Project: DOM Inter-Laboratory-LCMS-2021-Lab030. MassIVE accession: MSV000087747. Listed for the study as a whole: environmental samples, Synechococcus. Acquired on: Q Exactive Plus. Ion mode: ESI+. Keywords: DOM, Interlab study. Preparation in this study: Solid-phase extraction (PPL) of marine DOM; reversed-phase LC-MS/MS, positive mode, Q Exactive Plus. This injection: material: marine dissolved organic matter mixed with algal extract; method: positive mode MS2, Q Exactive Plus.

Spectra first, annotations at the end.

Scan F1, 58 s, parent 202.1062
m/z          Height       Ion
60.0443      39           C2H6NO+ (loss of C7H10O3)
83.0486      19           C5H7O+ (loss of C4H9NO3)
84.0439      23           C4H6NO+ (loss of C5H10O3)
98.0595      60           C5H8NO+ (loss of C4H8O3)
99.0434      32           C5H7O2+ (loss of C4H9NO2)
100.0752     13           C5H10NO+ (loss of C4H6O3)
102.0908     23           C5H12NO+ (loss of C4H4O3)
110.0594     27           C6H8NO+ (loss of C3H8O3)
111.0434     32           C6H7O2+ (loss of C3H9NO2)
124.0750     12           C7H10NO+ (loss of C2H6O3)
125.0590     25           C7H9O2+ (loss of C2H7NO2)
126.0542     19           C6H8NO2+ (loss of C3H8O2)
128.0699     80           C6H10NO2+ (loss of C3H6O2)
140.0698     67           C7H10NO2+ (loss of C2H6O2)
142.0603     18
142.0855     50           C7H12NO2+ (loss of C2H4O2)
152.0697     16           C8H10NO2+ (loss of CH6O2)
158.0803     14           C7H12NO3+ (loss of C2H4O)
166.0850     15           C9H12NO2+ (loss of 2 H2O)
170.0801     33           C8H12NO3+ (loss of CH4O)
184.0956     25           C9H14NO3+ (loss of H2O)
202.1056     100          C9H16NO4+ precursor
Scan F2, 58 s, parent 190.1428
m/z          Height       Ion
58.0651      4
69.0331      5            C4H5O+ (loss of C5H15NO2)
88.0751      26           C4H10NO+ (loss of C5H10O2)
116.0699     5            C5H10NO2+ (loss of C4H10O)
132.1011     100          C6H14NO2+ (loss of C3H6O)
158.1166     4            C8H16NO2+ (loss of CH4O)
190.1426     22           C9H20NO3+ precursor
Scan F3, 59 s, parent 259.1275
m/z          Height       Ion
60.0443      2            C2H6NO+ (loss of C9H13NO4)
70.0648      4            C4H8N+ (loss of C7H11NO5)
74.0596      2            C3H8NO+ (loss of C8H11NO4)
86.0595      3            C4H8NO+ (loss of C7H11NO4)
114.0544     4            C5H8NO2+ (loss of C6H11NO3)
116.0700     2            C5H10NO2+ (loss of C6H9NO3)
139.0744     3            C8H11O2+ (loss of C3H8N2O3)
140.0697     3            C7H10NO2+ (loss of C4H9NO3)
141.0539     2            C7H9O3+ (loss of C4H10N2O2)
146.0805     5            C6H12NO3+ (loss of C5H7NO2)
157.0962     2            C7H13N2O2+ (loss of C4H6O3)
171.0753     1            C7H11N2O3+ (loss of C4H8O2)
184.0832     9            C8H12N2O3+•
185.0913     2            C8H13N2O3+ (loss of C3H6O2)
199.1066     3            C9H15N2O3+ (loss of C2H4O2)
212.0782     2            C9H12N2O4+•
213.0860     6            C9H13N2O4+ (loss of C2H6O)
217.1177     2            C9H17N2O4+ (loss of C2H2O)
223.1066     3            C11H15N2O3+ (loss of 2 H2O)
241.1157     3
244.1040     21           C10H16N2O5+•
259.1271     100          C11H19N2O5+ precursor
Scan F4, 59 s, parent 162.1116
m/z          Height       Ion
56.0495      3
60.0443      4            C2H6NO+ (loss of C5H10O2)
68.0492      4
72.0440      4
74.0596      22           C3H8NO+ (loss of C4H8O2)
82.0646      3
84.0803      12           C5H10N+ (loss of C2H6O3)
84.9592      3
85.0643      4            C5H9O+ (loss of C2H7NO2)
102.0544     6            C4H8NO2+ (loss of C3H8O)
106.0857     5            C4H12NO2+ (loss of C3H4O)
112.0750     19           C6H10NO+ (loss of CH6O2)
113.0590     4
120.0649     5            C4H10NO3+ (loss of C3H6)
120.0798     3
130.0856     100          C6H12NO2+ (loss of CH4O)
139.9814     5
144.0648     3
162.1116     22           C7H16NO3+ precursor
Scan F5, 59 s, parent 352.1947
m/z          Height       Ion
57.0335      3            C3H5O+
60.0807      11           C3H10N+
74.0596      5            C3H8NO+
83.0487      4            C5H7O+
85.0279      5            C4H5O2+
86.0959      7            C5H12N+
87.0434      3            C4H7O2+
88.0751      5            C4H10NO+
97.0278      5            C5H5O2+
99.0434      4            C5H7O2+
100.0751     5            C5H10NO+
101.0592     3            C5H9O2+
112.0751     3            C6H10NO+
115.0383     7            C5H7O3+
131.0696     5            C6H11O3+
132.1013     5            C6H14NO2+
133.0489     3            C5H9O4+
174.1115     25           C8H16NO3+ (loss of C7H14O5)
192.1220     3            C8H18NO4+ (loss of C7H12O4)
232.1524     3            C11H22NO4+ (loss of C4H8O4)
334.1863     7
352.1966     100          C15H30NO8+ precursor
Scan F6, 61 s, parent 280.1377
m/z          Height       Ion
74.0596      21           C3H8NO+
85.0281      26           C4H5O2+ (loss of C7H17NO5)
97.0278      35           C5H5O2+ (loss of C6H17NO5)
104.0699     20           C4H10NO2+ (loss of C7H12O5)
110.0594     22           C6H8NO+ (loss of C5H14O6)
111.0433     18           C6H7O2+ (loss of C5H15NO5)
114.0907     19           C6H12NO+ (loss of C5H10O6)
124.0749     19           C7H10NO+ (loss of C4H12O6)
126.0542     20           C6H8NO2+ (loss of C5H14O5)
128.0697     22           C6H10NO2+ (loss of C5H12O5)
134.0591     19           C8H8NO+ (loss of C3H14O6)
138.0907     46           C8H12NO+ (loss of C3H10O6)
144.0647     25           C6H10NO3+ (loss of C5H12O4)
152.0695     25           C8H10NO2+ (loss of C3H12O5)
157.1329     24
168.0646     18           C8H10NO3+ (loss of C3H12O4)
170.0804     19           C8H12NO3+ (loss of C3H10O4)
212.0905     30           C10H14NO4+ (loss of CH8O3)
230.1010     74           C10H16NO5+ (loss of CH6O2)
244.1150     31
248.1115     86           C10H18NO6+ (loss of CH4O)
262.1267     100          C11H20NO6+ (loss of H2O)
Scan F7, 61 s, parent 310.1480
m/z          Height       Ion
74.0596      48           C3H8NO+
83.0486      10           C5H7O+
85.0279      30           C4H5O2+
86.0959      8            C5H12N+
97.0280      9            C5H5O2+
98.0595      11           C5H8NO+
99.0437      10           C5H7O2+
113.0591     10           C6H9O2+ (loss of C6H15NO6)
116.0699     83           C5H10NO2+ (loss of C7H14O6)
127.0390     14           C6H7O3+ (loss of C6H17NO5)
129.0544     8            C6H9O3+ (loss of C6H15NO5)
130.0856     9            C6H12NO2+ (loss of C6H12O6)
131.0696     8            C6H11O3+ (loss of C6H13NO5)
134.0804     9            C5H12NO3+ (loss of C7H12O5)
158.0805     17           C7H12NO3+ (loss of C5H12O5)
169.0482     9            C8H9O4+ (loss of C4H15NO4)
224.0903     8            C11H14NO4+ (loss of CH10O4)
242.1008     17           C11H16NO5+ (loss of CH8O3)
260.1121     17           C11H18NO6+ (loss of CH6O2)
274.1272     26           C12H20NO6+ (loss of 2 H2O)
278.1227     14           C11H20NO7+ (loss of CH4O)
292.1374     100          C12H22NO7+ (loss of H2O)
Scan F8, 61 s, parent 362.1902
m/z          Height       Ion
82.0647      20           C5H8N+
97.0755      6            C5H9N2+
108.0802     12           C7H10N+
110.0595     6            C6H8NO+
114.0907     7            C6H12NO+
124.0751     10           C7H10NO+
134.0592     12           C8H8NO+
136.0749     6            C8H10NO+
152.0697     19           C8H10NO2+
194.0802     21           C10H12NO3+ (loss of C5H16N2O4)
195.0639     6            C10H11O4+ (loss of C5H17N3O3)
201.1224     7            C9H17N2O3+ (loss of C6H11NO4)
212.0907     11           C10H14NO4+ (loss of C5H14N2O3)
230.1012     9            C10H16NO5+ (loss of C5H12N2O2)
270.1158     13
272.1110     6            C12H18NO6+ (loss of C3H10N2O)
303.1532     42           C13H23N2O6+ (loss of C2H5NO)
304.1375     87           C13H22NO7+ (loss of C2H6N2)
318.1368     12
329.1274     7
345.1638     54           C15H25N2O7+ (loss of NH3)
362.1923     100          C15H28N3O7+ precursor
Scan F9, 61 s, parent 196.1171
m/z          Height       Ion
57.0335      8            C3H5O+ (loss of C4H13NO4)
69.0332      5            C4H5O+ (loss of C3H13NO4)
71.0488      19           C4H7O+ (loss of C3H11NO4)
73.0280      9            C3H5O2+ (loss of C4H13NO3)
75.0436      65           C3H7O2+ (loss of C4H11NO3)
83.0487      4            C5H7O+ (loss of C2H11NO4)
85.0279      17           C4H5O2+ (loss of C3H13NO3)
87.0436      100          C4H7O2+ (loss of C3H11NO3)
97.0279      7            C5H5O2+ (loss of C2H13NO3)
99.0435      11           C5H7O2+ (loss of C2H11NO3)
101.0592     12           C5H9O2+ (loss of C2H9NO3)
111.0434     4            C6H7O2+ (loss of CH11NO3)
115.0383     7            C5H7O3+ (loss of C2H11NO2)
129.0539     24           C6H9O3+ (loss of CH9NO2)
136.0749     6
147.0643     26           C6H11O4+ (loss of CH7NO)
150.0899     7
152.0697     5
160.0750     4
178.0488     11
178.0848     17
178.1214     33
Scan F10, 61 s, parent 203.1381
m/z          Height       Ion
84.0439      3
84.0803      37           C5H10N+ (loss of C4H9NO3)
115.0859     3
126.0545     6            C6H8NO2+ (loss of C3H11NO)
126.0907     100          C7H12NO+ (loss of C2H7NO2)
138.0542     3
143.1172     7            C7H15N2O+ (loss of C2H4O2)
144.0647     6            C6H10NO3+ (loss of C3H9N)
144.1012     4            C7H14NO2+ (loss of C2H5NO)
186.1114     6            C9H16NO3+ (loss of NH3)
203.1376     26           C9H19N2O3+ precursor
Scan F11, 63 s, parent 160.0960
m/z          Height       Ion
56.0495      11           C3H6N+ (loss of C4H8O3)
60.0443      18           C2H6NO+ (loss of C5H8O2)
70.0648      9            C4H8N+ (loss of C3H6O3)
72.0440      23           C3H6NO+ (loss of C4H8O2)
72.9367      15
73.0644      15           C4H9O+ (loss of C3H5NO2)
74.0596      19           C3H8NO+ (loss of C4H6O2)
83.0487      15           C5H7O+ (loss of C2H7NO2)
84.0439      100          C4H6NO+ (loss of C3H8O2)
86.0595      26           C4H8NO+ (loss of C3H6O2)
90.9472      9
98.0595      13           C5H8NO+ (loss of C2H6O2)
99.0435      9            C5H7O2+ (loss of C2H7NO)
100.0751     22           C5H10NO+ (loss of C2H4O2)
101.0592     54           C5H9O2+ (loss of C2H5NO)
102.0544     24           C4H8NO2+ (loss of C3H6O)
111.0434     9            C6H7O2+ (loss of CH7NO)
113.9631     79
128.0699     22           C6H10NO2+ (loss of CH4O)
131.9736     31
142.0856     18           C7H12NO2+ (loss of H2O)
160.0958     24           C7H14NO3+ precursor
Scan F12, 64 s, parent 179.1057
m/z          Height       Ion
71.0488      1            C4H7O+ (loss of C7H8O)
85.0280      1            C4H5O2+ (loss of C7H10)
87.0435      1            C4H7O2+ (loss of C7H8)
95.0852      1            C7H11+ (loss of C4H4O2)
97.0279      5            C5H5O2+ (loss of C6H10)
99.0436      1            C5H7O2+ (loss of C6H8)
101.0593     1            C5H9O2+ (loss of C6H6)
105.0330     1            C7H5O+ (loss of C4H10O)
107.0722     1
110.0342     1
119.0851     1            C9H11+ (loss of C2H4O2)
121.0641     1            C8H9O+ (loss of C3H6O)
122.0720     2            C8H10O+•
133.1007     1            C10H13+ (loss of CH2O2)
136.0876     3            C9H12O+•
137.0800     1
137.0953     1            C9H13O+ (loss of C2H2O)
151.0861     1
161.0698     1
161.0951     14           C11H13O+ (loss of H2O)
162.0905     1
179.1052     100          C11H15O2+ precursor
Scan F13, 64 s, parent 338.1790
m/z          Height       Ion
58.0651      12           C3H8N+
74.0596      21           C3H8NO+
84.0439      9            C4H6NO+
85.0280      8            C4H5O2+
86.0596      10           C4H8NO+
87.0436      25           C4H7O2+
88.0752      17           C4H10NO+
98.0595      22           C5H8NO+
100.0752     9            C5H10NO+
102.0545     9            C4H8NO2+
112.0750     8            C6H10NO+
116.0701     9            C5H10NO2+
118.0856     18           C5H12NO2+
130.0856     38           C6H12NO2+
132.1010     8            C6H14NO2+
142.0855     15           C7H12NO2+ (loss of C7H16O6)
144.1014     10           C7H14NO2+ (loss of C7H14O6)
160.0960     100          C7H14NO3+ (loss of C7H14O5)
174.1116     32           C8H16NO3+ (loss of C6H12O5)
192.1222     8            C8H18NO4+ (loss of C6H10O4)
306.1531     21           C13H24NO7+ (loss of CH4O)
320.1690     41           C14H26NO7+ (loss of H2O)
Scan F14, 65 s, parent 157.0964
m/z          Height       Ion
70.0648      12           C4H8N+ (loss of C3H5NO2)
97.0071      4
106.9913     12
115.0859     100          C5H11N2O+ (loss of C2H2O)
125.0018     21
139.0858     5            C7H11N2O+ (loss of H2O)
157.0962     11           C7H13N2O2+ precursor
Scan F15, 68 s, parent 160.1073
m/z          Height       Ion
56.9422      3
59.0491      9            C3H7O+ (loss of C3H7N3O)
72.9367      8
84.0439      3
85.0643      6            C5H9O+ (loss of CH5N3O)
86.0595      18           C4H8NO+ (loss of C2H6N2O)
88.0388      3
90.9472      5
97.9682      4
98.0596      5            C5H8NO+ (loss of CH6N2O)
100.0751     3
101.0592     100          C5H9O2+ (loss of CH5N3)
113.9631     40
118.0856     9            C5H12NO2+ (loss of CH2N2)
128.0810     7            C5H10N3O+ (loss of CH4O)
128.1063     4
131.9736     17
141.9578     4
142.0856     4
160.1071     63           C6H14N3O2+ precursor
Scan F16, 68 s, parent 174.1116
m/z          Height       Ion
70.0648      15           C4H8N+ (loss of C4H8O3)
73.0644      26           C4H9O+ (loss of C4H7NO2)
74.0596      21           C3H8NO+ (loss of C5H8O2)
84.0439      25           C4H6NO+ (loss of C4H10O2)
84.0803      29           C5H10N+ (loss of C3H6O3)
86.0595      23           C4H8NO+ (loss of C4H8O2)
88.0752      23           C4H10NO+ (loss of C4H6O2)
96.0438      16           C5H6NO+ (loss of C3H10O2)
97.0279      28           C5H5O2+ (loss of C3H11NO)
98.0595      89           C5H8NO+ (loss of C3H8O2)
100.0387     29           C4H6NO2+ (loss of C4H10O)
100.0751     16           C5H10NO+ (loss of C3H6O2)
101.0592     30           C5H9O2+ (loss of C3H7NO)
111.0434     13           C6H7O2+ (loss of C2H9NO)
114.0543     100          C5H8NO2+ (loss of C3H8O)
115.0747     29           C6H11O2+ (loss of C2H5NO)
116.0699     58           C5H10NO2+ (loss of C3H6O)
132.0648     63           C5H10NO3+ (loss of C3H6)
142.0492     23
142.0856     31           C7H12NO2+ (loss of CH4O)
156.0646     51
174.1124     37           C8H16NO3+ precursor
Scan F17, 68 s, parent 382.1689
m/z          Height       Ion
60.0443      12           C2H6NO+
83.0486      6            C5H7O+
84.0439      13           C4H6NO+
85.0280      7            C4H5O2+
96.0436      8            C5H6NO+
97.0283      6            C5H5O2+
98.0596      13           C5H8NO+
99.0434      7            C5H7O2+
111.0434     8            C6H7O2+
126.0543     60           C6H8NO2+
127.0383     7            C6H7O3+
132.1015     7            C6H14NO2+
138.0543     100          C7H8NO2+
144.0649     43           C6H10NO3+
168.0646     45           C8H10NO3+
182.0800     7            C9H12NO3+
186.0751     60           C8H12NO4+ (loss of C7H16O6)
190.1066     12           C8H16NO4+ (loss of C7H12O6)
200.0906     7            C9H14NO4+ (loss of C6H14O6)
204.0856     80           C8H14NO5+ (loss of C7H14O5)
218.1016     7            C9H16NO5+ (loss of C6H12O5)
365.0947     6
Scan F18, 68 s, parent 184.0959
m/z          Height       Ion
82.0647      4
96.0803      4
101.9492     5
110.0594     7            C6H8NO+ (loss of C3H6O2)
113.9630     5
123.0434     7            C7H7O2+ (loss of C2H7NO)
123.0671     11           C7H9NO+•
124.0750     21           C7H10NO+ (loss of C2H4O2)
125.0591     11           C7H9O2+ (loss of C2H5NO)
127.0746     4
142.0856     16           C7H12NO2+ (loss of C2H2O)
152.0697     100          C8H10NO2+ (loss of CH4O)
166.0851     6            C9H12NO2+ (loss of H2O)
166.1216     6
184.0955     19           C9H14NO3+ precursor
Scan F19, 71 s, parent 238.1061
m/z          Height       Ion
72.0804      6            C4H10N+ (loss of C8H6O4)
99.0435      3            C5H7O2+ (loss of C7H9NO2)
101.0228     4            C4H5O3+ (loss of C8H11NO)
102.0262     3
108.0801     3            C7H10N+ (loss of C5H6O4)
119.0333     2
124.0751     5            C7H10NO+ (loss of C5H6O3)
136.0750     2
143.0694     2
150.0906     7            C9H12NO+ (loss of C3H4O3)
159.0642     5            C7H11O4+ (loss of C5H5N)
160.0673     13
167.1170     7
178.0852     59           C10H12NO2+ (loss of C2H4O2)
179.0690     5            C10H11O3+ (loss of C2H5NO)
192.1010     2            C11H14NO2+ (loss of CH2O2)
220.0609     3
220.0950     10           C12H14NO3+ (loss of H2O)
220.1304     4
221.0915     2
221.1637     2
238.1060     100          C12H16NO4+ precursor
Scan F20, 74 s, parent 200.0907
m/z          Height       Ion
70.0648      29           C4H8N+ (loss of C5H6O4)
84.0439      22           C4H6NO+ (loss of C5H8O3)
98.0595      57           C5H8NO+ (loss of C4H6O3)
108.0438     38           C6H6NO+ (loss of C3H8O3)
109.0279     27           C6H5O2+ (loss of C3H9NO2)
112.0750     26           C6H10NO+ (loss of C3H4O3)
114.0544     14           C5H8NO2+ (loss of C4H6O2)
122.0956     18           C8H12N+ (loss of CH2O4)
126.0543     66           C6H8NO2+ (loss of C3H6O2)
128.0698     14           C6H10NO2+ (loss of C3H4O2)
128.9500     22
138.0541     21           C7H8NO2+ (loss of C2H6O2)
140.0698     82           C7H10NO2+ (loss of C2H4O2)
140.1062     19
141.0547     32           C7H9O3+ (loss of C2H5NO)
146.9605     17
150.0906     20
158.0804     100          C7H12NO3+ (loss of C2H2O)
168.1009     26
182.0802     74           C9H12NO3+ (loss of H2O)
182.1159     38
200.0896     50           C9H14NO4+ precursor

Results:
F1 (202.1062): Ion formula C9H16NO4+; adduct and structure open. Estimated probability 1.00.
F2 (190.1428): Ion C9H20NO3+, likely [M+H]+ of C9H19NO3; structure open.
Chance of each structure for C9H19NO3 [M+H]+: 0.06 4-[bis(2-hydroxyethyl)amino]pentan-2-one, CC(=O)CC(C)N(CCO)CCO | 0.05 4-(dimethylamino)-6-methoxy-2-methyloxan-3-ol, COC1CC(N(C)C)C(O)C(C)O1 | 0.89 none of these
F3 (259.1275): Ion C11H19N2O5+, likely [M+H]+ of C11H18N2O5; structure open. Estimated probability 0.94.
F4 (162.1116): Ion formula C7H16NO3+; adduct and structure open.
F5 (352.1947): Ion formula C15H30NO8+; adduct and structure open.
F6 (280.1377): Ion C11H22NO7+, likely [M+H]+ of C11H21NO7; structure open. Class: Organooxygen compounds. Estimated probability 0.92.
F7 (310.1480): Ion formula C12H24NO8+; adduct and structure open. Estimated probability 1.00.
F8 (362.1902): Ion formula C15H28N3O7+; adduct and structure open. Estimated probability 0.96.
F9 (196.1171): Ion C7H18NO5+, likely [M+NH4]+ of C7H14O5; structure open. Class: Organooxygen compounds.
F10 (203.1381): Ion formula C9H19N2O3+; adduct and structure open. Estimated probability 1.00.
F11 (160.0960): Ion formula C7H14NO3+; adduct and structure open. Possibly formed in the source.
F12 (179.1057): Ion formula C11H15O2+; adduct and structure open.
F13 (338.1790): Ion formula C14H28NO8+; adduct and structure open. Estimated probability 0.99.
F14 (157.0964): Ion C7H13N2O2+, likely [M+H]+ of C7H12N2O2; structure open.
F15 (160.1073): Ion C6H14N3O2+, likely [M+H]+ of C6H13N3O2; structure open. Class: Carboxylic acids and derivatives. Estimated probability 0.98.
Chance of each structure for C6H13N3O2 [M+H]+: 0.35 Guanidinobutyric acid methyl ester, COC(=O)CCCNC(=N)N | 0.65 none of these
F16 (174.1116): Ion formula C8H16NO3+; adduct and structure open.
F17 (382.1689): Ion C15H28NO10+, likely [M+H]+ of C15H27NO10; structure open. Class: Organooxygen compounds.
F18 (184.0959): Ion formula C9H14NO3+; adduct and structure open.
F19 (238.1061): Ion C12H16NO4+, likely [M+H]+ of C12H15NO4; structure open. Estimated probability 0.86.
F20 (200.0907): Ion formula C9H14NO4+; adduct and structure open. Possibly formed in the source.
